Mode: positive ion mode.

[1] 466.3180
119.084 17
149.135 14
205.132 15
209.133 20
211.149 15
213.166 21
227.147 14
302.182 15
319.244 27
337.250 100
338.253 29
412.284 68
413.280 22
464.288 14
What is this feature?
Fragments: 412.284 C26H38NO3+, 337.250 C24H33O+, 319.244 C24H31+, 213.166 C16H21+. Ion formula C26H44NO6+; adduct and structure open. Confidence 0.98. Retention time: 266 s.

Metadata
Listed for the study as a whole: Acropora, Porites
MS platform: maXis
Setting: Starbuck island
Method: maXis qTOF positive mode
Extract: 70% methanol
Transect sample: A
Material: coral or algae tissue disc
Study: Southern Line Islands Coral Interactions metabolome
